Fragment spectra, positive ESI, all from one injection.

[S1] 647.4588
{647.460 | 100 [precursor] / 347.177 | 21 [C20H28O3P+] / 441.293 | 12 / 57.071 | 10 [C4H9+] / 291.115 | 10 [C16H20O3P+] / 147.117 | 8 [C11H15+] / 528.489 | 6 / 393.871 | 6 / 439.241 | 6 [C27H36O3P+] / 293.858 | 6 / 268.080 | 5 / 185.148 | 5 / 59.004 | 4}
Assignment: Ion C42H64O3P+, likely [M+H]+ of C42H63O3P; structure open. Likely class: Benzene and substituted derivatives. Retention time: 28.3 min.
Candidates for C42H63O3P [M+H]+, with the chance of each: Irgafos 168, CC(C)(C)c1ccc(OP(Oc2ccc(C(C)(C)C)cc2C(C)(C)C)Oc2ccc(C(C)(C)C)cc2C(C)(C)C)c(C(C)(C)C)c1 30%; tris(3,5-ditert-butylphenyl) phosphite, CC(C)(C)c1cc(OP(Oc2cc(C(C)(C)C)cc(C(C)(C)C)c2)Oc2cc(C(C)(C)C)cc(C(C)(C)C)c2)cc(C(C)(C)C)c1 5%; none of these 65%

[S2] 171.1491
{58.066 | 100 [C3H8N+] / 171.150 | 50 [precursor] / 129.102 | 21 [C6H13N2O+] / 89.072 | 20 [C3H9N2O+] / 72.045 | 15 [C3H6NO+] / 111.092 | 6 [C6H11N2+] / 113.108 | 4 [C6H13N2+] / 83.086 | 4 [C6H11+]}
Assignment: Composition C9H19N2O+; not identified further. Retention time: 28.3 min.
Candidates for C9H18N2O [M+H]+, with the chance of each: 3-Cyclohexyl-1,1-dimethylurea, CN(C)C(=O)NC1CCCCC1 11%; none of these 89%

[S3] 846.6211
{661.613 | 100 / 184.073 | 67 / 846.612 | 29 / 95.086 | 20 [C7H11+] / 81.071 | 14 [C6H9+] / 97.102 | 12 [C7H13+] / 69.071 | 12 [C5H9+] / 83.086 | 10 [C6H11+] / 71.086 | 9 [C5H11+] / 109.101 | 8 [C8H13+] / 67.055 | 8 [C5H7+] / 121.101 | 7 [C9H13+] / 85.102 | 7 [C6H13+] / 86.097 | 7 / 125.000 | 4}
Assignment: Fragments are those of a phosphatidylserine. Mass fits PS 40:1, C46H88NO10P, as [M+H]+. Retention time: 28.3 min.

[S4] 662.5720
{341.305 | 100 [C21H41O3+] / 645.547 | 35 [C41H73O5+] / 72.008 | 34 / 627.530 | 29 / 287.237 | 22 [C20H31O+] / 71.086 | 12 [C5H11+] / 57.071 | 10 [C4H9+] / 72.004 | 10 / 459.487 | 8 / 93.070 | 8 [C7H9+] / 67.055 | 8 [C5H7+] / 81.071 | 7 [C6H9+] / 91.055 | 7 [C7H7+] / 95.086 | 7 [C7H11+] / 252.238 | 6 / 125.001 | 5 / 170.185 | 5 / 165.078 | 5}
Assignment: Composition C41H76NO5+; not identified further. Likely class: Glycerolipids. Retention time: 28.3 min.

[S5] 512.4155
{512.416 | 100 [precursor] / 89.060 | 54 [C4H9O2+] / 133.086 | 12 [C6H13O3+] / 327.201 | 11 / 495.389 | 9 / 472.906 | 6 / 333.114 | 6}
Assignment: Ion C26H58NO8+, likely [M+NH4]+ of C26H54O8; structure open. Likely class: Organooxygen compounds. Retention time: 28.3 min.
Candidates for C26H54O8 [M+NH4]+, with the chance of each: Dodecylheptaglycol, CCCCCCCCCCCCOCCOCCOCCOCCOCCOCCOCCO 30%; CCCCCCCCCCC(C)OCCOCCOCCOCCOCCOCCOCCO (in silico) 5%; none of these 65%

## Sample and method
Source: Mus musculus
Mass spectrometer: Q Exactive
Material: whole brain
Extract: chloroform lipid extract, 3x diluted
Method: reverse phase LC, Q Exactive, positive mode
Genotype: wild type
Title: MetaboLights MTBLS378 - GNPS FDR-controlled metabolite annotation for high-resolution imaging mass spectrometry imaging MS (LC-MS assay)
Keywords: GNPS Metabolomics MetaboLights
